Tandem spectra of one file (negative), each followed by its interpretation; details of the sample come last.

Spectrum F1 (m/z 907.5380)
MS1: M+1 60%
78.958 <51>
96.969 <12>
152.995 <49>
241.012 <63> C6H10O8P-
281.249 <100> C18H33O2-
283.244 <12> C21H31-
327.233 <26>
417.240 <13>
907.529 <23> C49H80O13P- precursor
ID: Head-group and chain ions give phosphatidylinositol: PI 18:1_22:6, C49H81O13P, [M-H]-. Double-bond positions are not determined. It comes off at 8.9 min.

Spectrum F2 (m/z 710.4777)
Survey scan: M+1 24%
60.902 <10>
69.946 <7>
139.166 <6>
140.011 <15> C6H4O4-•
140.181 <7>
156.942 <7>
194.057 <6>
215.103 <25>
215.130 <70> C11H19O4-
249.186 <100> C16H25O2-
253.219 <44> C16H29O2-
277.218 <71> C18H29O2-
281.250 <60> C18H33O2-
293.720 <8>
301.704 <12>
383.689 <7>
439.893 <7>
535.241 <6>
ID: [M-H]- of PE 34:4, C39H70NO8P (rule-based lipid annotation). It comes off at 8.9 min.

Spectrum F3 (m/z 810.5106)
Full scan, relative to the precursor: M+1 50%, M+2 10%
59.013 <10>
60.936 <14>
62.091 <6>
78.958 <17>
140.011 <16> C6H4O4-•
140.994 <6>
196.038 <13> C5H11NO5P-
259.244 <10> C19H31-
283.245 <18> C21H31-
290.343 <6>
303.233 <100> C20H31O2-
327.234 <24> C22H31O2-
570.696 <7>
ID: Head-group and chain ions give phosphatidylethanolamine: PE 20:4_22:6, C47H74NO8P, [M-H]-. It comes off at 8.9 min.

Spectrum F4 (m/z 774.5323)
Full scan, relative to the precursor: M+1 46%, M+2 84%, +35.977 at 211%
60.935 <4>
78.958 <8>
164.836 <2>
168.043 <3>
227.202 <7>
253.218 <100> C16H29O2-
279.233 <5> C18H31O2-
338.943 <3>
685.446 <3>
691.089 <3>
702.164 <5>
702.285 <4>
ID: [M+HCOO]- of PC 32:2, C40H76NO8P. It comes off at 9.0 min.

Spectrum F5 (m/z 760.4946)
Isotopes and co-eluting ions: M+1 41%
59.013 <7>
60.936 <13>
78.958 <15>
140.011 <13> C6H4O4-•
194.827 <6>
196.038 <10> C5H11NO5P-
253.218 <100> C16H29O2-
272.241 <6> C19H30N-
279.232 <10>
283.243 <30> C21H31-
301.218 <15> C20H29O2-
301.704 <12>
303.234 <7> C20H31O2-
327.234 <49> C22H31O2-
555.097 <5>
594.037 <6>
701.236 <7>
760.502 <6> C43H71NO8P- precursor
ID: Head-group and chain ions give phosphatidylethanolamine: PE 16:1_22:6, C43H72NO8P, [M-H]-. It comes off at 9.0 min.

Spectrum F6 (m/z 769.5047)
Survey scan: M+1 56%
60.934 <12>
60.937 <6>
78.958 <12>
109.894 <5>
111.090 <4>
152.995 <19>
160.842 <12>
171.006 <6>
277.183 <7>
277.218 <100> C18H29O2-
277.250 <8>
279.234 <8> C18H31O2-
281.249 <65> C18H33O2-
701.341 <8>
758.825 <5>
769.498 <8> C42H74O10P- precursor
ID: [M-H]- of PG 18:1_18:3, C42H75O10P (rule-based lipid annotation). It comes off at 9.0 min.

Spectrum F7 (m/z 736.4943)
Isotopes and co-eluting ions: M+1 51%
60.934 <4>
60.937 <6>
78.958 <7>
140.011 <11> C6H4O4-•
196.039 <4> C5H11NO5P-
253.218 <9> C16H29O2-
277.218 <90> C18H29O2-
277.250 <6>
279.233 <100> C18H31O2-
301.707 <6>
303.235 <5> C20H31O2-
364.290 <3>
606.048 <3>
702.359 <4>
ID: [M-H]- of PE 18:2_18:3, C41H72NO8P (rule-based lipid annotation). It comes off at 9.0 min.

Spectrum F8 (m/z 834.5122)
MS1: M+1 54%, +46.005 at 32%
59.013 <21>
60.933 <31>
78.958 <33>
140.011 <33>
166.821 <12>
196.037 <21>
229.196 <14>
283.243 <58>
301.219 <18> C20H29O2-
327.233 <100> C22H31O2-
399.161 <11> C26H23O4-
422.006 <12>
520.300 <13> C32H43NO3P-
524.274 <13>
698.901 <11>
702.345 <16>
ID: phosphatidylethanolamine; PE 22:6_22:6; C49H74NO8P; [M-H]-. It comes off at 9.0 min.

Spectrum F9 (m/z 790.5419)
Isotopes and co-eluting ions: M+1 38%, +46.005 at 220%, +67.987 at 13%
59.013 <13>
60.935 <20>
78.958 <24>
168.044 <19> C4H11NO4P-
224.068 <15>
253.218 <51> C16H29O2-
254.221 <10>
255.233 <21> C16H31O2-
275.202 <35> C18H27O2-
277.218 <32> C18H29O2-
279.233 <100> C18H31O2-
303.233 <74> C20H31O2-
305.249 <35> C20H33O2-
307.265 <33> C20H35O2-
327.236 <11>
329.250 <45> C22H33O2-
702.051 <12>
752.729 <8>
ID: Composition C45H77NO8P-; not identified further. Another ion of the same compound would help confirm this. It comes off at 9.1 min.

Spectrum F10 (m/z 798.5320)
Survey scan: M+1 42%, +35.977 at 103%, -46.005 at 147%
57.998 <8>
60.000 <8>
60.934 <18>
60.938 <15>
78.958 <12>
112.984 <10>
231.211 <9>
253.218 <16> C16H29O2-
255.234 <72> C16H31O2-
274.843 <8>
275.202 <100> C18H27O2-
277.217 <40>
651.859 <10>
701.663 <13>
738.512 <11> C41H73NO8P- loss of C2H4O2
ID: Head-group and chain ions give phosphatidylcholine: PC 16:0_18:4, C42H76NO8P, [M+HCOO]-. It comes off at 9.1 min.

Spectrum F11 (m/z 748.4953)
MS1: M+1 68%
60.936 <24>
61.988 <30>
78.959 <29> O3P-
138.023 <11>
140.011 <20>
225.185 <25>
227.201 <20>
241.218 <27> C15H29O2-
253.218 <38> C16H29O2-
255.234 <28> C16H31O2-
257.228 <36> C19H29-
267.233 <100> C17H31O2-
281.250 <19> C18H33O2-
301.218 <91> C20H29O2-
301.705 <19>
547.553 <12>
688.494 <14>
701.418 <20>
ID: PE 17:1_20:5, C42H72NO8P, [M-H]-; phosphatidylethanolamine by its class-specific fragments. It comes off at 9.1 min.

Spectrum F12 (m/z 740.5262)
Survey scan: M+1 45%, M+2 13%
60.935 <2>
78.958 <8>
168.042 <6>
224.069 <4>
251.202 <1>
253.218 <98> C16H29O2-
255.232 <3>
277.217 <1>
279.233 <100> C18H31O2-
280.235 <1>
281.249 <2>
504.311 <1>
701.605 <2>
ID: C41H75NO8P-; most likely C41H76NO8P as [M-H]-. No structure assigned. Class: Glycerophospholipids. It comes off at 9.1 min.

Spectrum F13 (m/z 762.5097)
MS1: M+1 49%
60.936 <12>
61.987 <6>
78.958 <10>
140.011 <12> C6H4O4-•
167.828 <5>
168.965 <4>
196.038 <7>
241.218 <8> C15H29O2-
253.219 <5> C16H29O2-
277.218 <42> C18H29O2-
279.234 <100> C18H31O2-
303.234 <41> C20H31O2-
305.249 <39> C20H33O2-
426.115 <5>
ID: Lipid: PE 38:6 (C43H74NO8P, [M-H]-). It comes off at 9.2 min.

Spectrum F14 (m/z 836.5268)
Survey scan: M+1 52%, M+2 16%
59.013 <22>
60.937 <25>
78.958 <45>
140.011 <29>
190.067 <11> C14H8N-
196.037 <24>
241.217 <50>
283.242 <45>
285.260 <24> C21H33-
321.113 <12> C13H22O7P-
327.234 <81> C22H31O2-
329.250 <100> C22H33O2-
488.061 <11>
566.043 <12>
ID: Lipid: PE 22:5_22:6 (C49H76NO8P, [M-H]-). Chain lengths come from the fragments; sn-positions and double-bond positions are open. It comes off at 9.2 min.

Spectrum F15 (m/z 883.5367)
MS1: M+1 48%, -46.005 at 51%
78.958 <48>
152.995 <35>
223.001 <18>
241.012 <59> C6H10O8P-
281.249 <100> C18H33O2-
297.040 <13> C9H14O9P-
301.711 <18>
303.234 <54> C20H31O2-
417.241 <15>
435.653 <9>
702.041 <13>
883.534 <23> C47H80O13P- precursor
ID: PI 18:1_20:4, C47H81O13P, [M-H]-; phosphatidylinositol by its class-specific fragments. Chain lengths come from the fragments; sn-positions and double-bond positions are open. It comes off at 9.3 min.

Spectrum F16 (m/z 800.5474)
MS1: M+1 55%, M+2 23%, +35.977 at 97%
60.935 <11>
78.958 <8>
112.105 <5>
251.202 <15> C16H27O2-
253.218 <49> C16H29O2-
255.234 <100> C16H31O2-
277.218 <57> C18H29O2-
279.234 <62> C18H31O2-
281.249 <10> C18H33O2-
341.695 <6>
389.067 <6>
495.412 <6>
701.924 <7>
740.526 <11> C41H75NO8P- loss of C2H4O2
ID: [M+HCOO]- of PC 34:3, C42H78NO8P (rule-based lipid annotation). It comes off at 9.3 min.

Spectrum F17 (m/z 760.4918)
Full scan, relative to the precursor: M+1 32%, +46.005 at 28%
60.937 <34>
78.958 <35>
123.108 <11>
140.012 <14> C2H7NO4P-
168.042 <20>
196.038 <22>
201.834 <10>
215.112 <12>
237.185 <15>
253.218 <100> C16H29O2-
255.233 <76>
279.235 <11>
283.245 <40> C21H31-
327.233 <52> C15H36O5P-
530.964 <13>
700.493 <12>
701.874 <13>
701.990 <15>
ID: PE 16:1_22:6, C43H72NO8P, [M-H]-; phosphatidylethanolamine by its class-specific fragments. Chain lengths come from the fragments; sn-positions and double-bond positions are open. It comes off at 9.3 min.

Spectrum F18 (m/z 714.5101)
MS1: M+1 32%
60.934 <8>
78.958 <3>
86.928 <2>
168.042 <7>
224.069 <5>
225.186 <7> C14H25O2-
227.202 <9> C14H27O2-
233.192 <3>
241.218 <3>
251.202 <100> C16H27O2-
253.218 <60> C16H29O2-
255.233 <92> C16H31O2-
255.264 <5>
256.006 <3>
279.232 <9>
281.250 <6> C18H33O2-
371.400 <3>
701.927 <3>
ID: [M-H]- of PE 34:2, C39H74NO8P. It comes off at 9.3 min.

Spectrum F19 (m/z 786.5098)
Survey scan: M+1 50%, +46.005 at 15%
60.943 <16>
78.958 <13>
140.011 <15> C6H4O4-•
156.870 <5>
196.039 <9> C5H11NO5P-
229.197 <6> C17H25-
279.233 <100>
281.249 <7> C18H33O2-
283.244 <22> C21H31-
303.233 <7>
327.234 <43> C22H31O2-
450.142 <5>
466.704 <6>
468.298 <6>
476.278 <7>
682.190 <5>
711.220 <9>
711.367 <11>
ID: [M-H]- of PE 18:2_22:6, C45H74NO8P (rule-based lipid annotation). It comes off at 9.3 min.

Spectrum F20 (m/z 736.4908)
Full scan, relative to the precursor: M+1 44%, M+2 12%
60.936 <11>
60.939 <10>
78.958 <25>
140.011 <21> C6H4O4-•
196.039 <11> C5H11NO5P-
227.202 <39> C14H27O2-
241.216 <39>
253.218 <16> C16H29O2-
255.234 <88> C16H31O2-
257.228 <13> C19H29-
275.202 <100> C18H27O2-
275.234 <12>
277.219 <20> C18H29O2-
279.235 <20> C18H31O2-
281.249 <85> C18H33O2-
301.218 <60> C20H29O2-
303.234 <18> C20H31O2-
701.531 <10>
ID: Fragments are those of a phosphatidylethanolamine. Mass fits PE 36:5, C41H72NO8P, as [M-H]-. It comes off at 9.4 min.

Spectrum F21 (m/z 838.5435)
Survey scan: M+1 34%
59.013 <27>
60.935 <27>
60.938 <29>
78.958 <33>
140.011 <24>
196.038 <16> C9H8O5-•
241.218 <22> C15H29O2-
244.303 <16>
267.234 <33> C17H31O2-
275.205 <18>
295.263 <18>
301.217 <100> C20H29O2-
303.234 <64> C20H31O2-
329.247 <31>
357.281 <50> C24H37O2-
426.233 <18>
702.460 <32>
735.130 <16>
ID: Head-group and chain ions give phosphatidylethanolamine: PE 20:5_24:5, C49H78NO8P, [M-H]-. It comes off at 9.4 min.

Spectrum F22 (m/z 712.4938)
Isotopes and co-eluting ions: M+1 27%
59.013 <3>
60.943 <8>
78.958 <7>
140.010 <10>
196.038 <7> C5H11NO5P-
253.218 <87> C16H29O2-
255.234 <9> C16H31O2-
277.218 <12> C18H29O2-
279.233 <100> C18H31O2-
295.030 <3>
497.297 <3>
522.158 <3>
588.188 <3>
704.090 <3>
710.086 <5>
710.227 <5>
ID: Head-group and chain ions give phosphatidylethanolamine: PE 16:1_18:2, C39H72NO8P, [M-H]-. It comes off at 9.4 min.

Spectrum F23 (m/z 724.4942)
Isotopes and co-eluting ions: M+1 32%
59.013 <6>
60.936 <9>
60.939 <5>
78.958 <12>
140.011 <13>
168.042 <5>
231.213 <8> C17H27-
249.763 <5>
265.219 <5> C17H29O2-
267.234 <39> C17H31O2-
269.249 <44> C17H33O2-
275.202 <60> C18H27O2-
277.218 <100> C18H29O2-
278.222 <8>
279.234 <6> C18H31O2-
281.249 <14> C18H33O2-
282.253 <6>
701.710 <10>
ID: C40H71NO8P-; most likely C40H72NO8P as [M-H]-. No structure assigned. It comes off at 9.4 min.

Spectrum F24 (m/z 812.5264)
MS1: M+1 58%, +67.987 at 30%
59.013 <14>
60.933 <31>
78.958 <21>
140.012 <27> C2H7NO4P-
241.218 <33> C15H29O2-
255.233 <20>
269.248 <74>
275.202 <79>
277.218 <23> C18H29O2-
283.243 <29> C21H31-
289.218 <29> C19H29O2-
301.706 <24>
303.232 <61>
305.250 <100> C20H33O2-
327.233 <59> C15H36O5P-
329.251 <27> C22H33O2-
701.720 <21>
752.515 <16>
ID: phosphatidylethanolamine; PE 42:9; C47H76NO8P; [M-H]-. Sum composition; the individual chains are not resolved. It comes off at 9.4 min.

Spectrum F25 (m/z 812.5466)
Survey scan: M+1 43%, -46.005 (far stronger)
60.936 <51>
60.939 <25>
78.958 <45>
140.011 <18>
206.812 <19>
241.219 <46> C15H29O2-
255.233 <54>
261.785 <18>
269.250 <44> C17H33O2-
275.203 <100> C18H27O2-
289.219 <62> C19H29O2-
299.802 <22>
303.234 <79> C20H31O2-
305.250 <86> C20H33O2-
327.234 <71> C22H31O2-
702.299 <43>
ID: Composition C44H79NO10P-; not identified further. Class: Glycerophospholipids. Another ion of the same compound would help confirm this. It comes off at 9.5 min.

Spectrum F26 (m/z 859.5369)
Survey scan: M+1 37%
60.935 <12>
60.938 <12>
78.958 <39>
96.969 <11>
152.995 <34>
223.002 <13> C6H8O7P-
241.012 <66> C6H10O8P-
255.233 <12>
279.234 <90> C18H31O2-
281.249 <100> C18H33O2-
283.262 <8>
305.248 <9>
324.025 <8>
344.809 <8>
417.241 <17> C21H38O6P-
540.021 <8>
701.194 <11>
859.539 <95> C45H80O13P- precursor
ID: Lipid: PI 18:1_18:2 (C45H81O13P, [M-H]-). It comes off at 9.5 min.

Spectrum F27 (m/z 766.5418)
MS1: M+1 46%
60.943 <5>
78.958 <8>
118.843 <3>
168.043 <8> C4H11NO4P-
224.070 <5> C7H15NO5P-
255.234 <27> C16H31O2-
277.218 <100> C18H29O2-
279.235 <28> C18H31O2-
281.249 <76> C18H33O2-
301.709 <9>
303.235 <11> C20H31O2-
506.339 <3>
712.292 <2>
712.425 <7>
ID: C43H77NO8P-; most likely C43H78NO8P as [M-H]-. No structure assigned. Class: Glycerophospholipids. It comes off at 9.6 min.
Possible structures for C43H78NO8P [M-H]- (probability): CCC=CCC=CCC=CCCCCCCCC(=O)OCC(COP(=O)(O)OCCN(C)C)OC(=O)CCCCCCCCCC=CCCCCCC 18%; something else 82%

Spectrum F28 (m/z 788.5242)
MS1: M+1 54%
60.944 <22>
60.947 <9>
78.958 <19>
140.011 <13>
196.038 <9> C5H11NO5P-
241.218 <97> C15H29O2-
253.218 <24> C16H29O2-
255.233 <27>
265.217 <30>
267.233 <21>
279.234 <100> C18H31O2-
297.823 <9>
301.218 <19> C20H29O2-
303.233 <91> C20H31O2-
305.249 <54>
307.264 <19>
712.384 <26>
712.530 <14>
ID: [M-H]- of PE 40:7, C45H76NO8P (rule-based lipid annotation). Sum composition; the individual chains are not resolved. It comes off at 9.6 min.

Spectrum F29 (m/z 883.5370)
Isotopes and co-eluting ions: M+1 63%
78.958 <67>
96.969 <13>
152.995 <47>
223.003 <17> C6H8O7P-
241.012 <89> C6H10O8P-
257.226 <10>
259.022 <13>
281.249 <35> C18H33O2-
283.264 <100> C18H35O2-
297.040 <9> C9H14O9P-
301.219 <24> C20H29O2-
303.234 <21> C20H31O2-
338.174 <7>
359.719 <7>
419.257 <11> C21H40O6P-
702.026 <11>
854.291 <9>
883.543 <41> C47H80O13P- precursor
ID: PI 38:5, C47H81O13P, [M-H]-; phosphatidylinositol by its class-specific fragments. It comes off at 9.7 min.

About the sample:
Organism: Danio rerio
Mass spectrometer: Thermo Q Exactive HF-X Orbitrap
Method: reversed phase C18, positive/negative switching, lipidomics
Genotype: wild type
Time: 4 weeks
Material: muscle
Sample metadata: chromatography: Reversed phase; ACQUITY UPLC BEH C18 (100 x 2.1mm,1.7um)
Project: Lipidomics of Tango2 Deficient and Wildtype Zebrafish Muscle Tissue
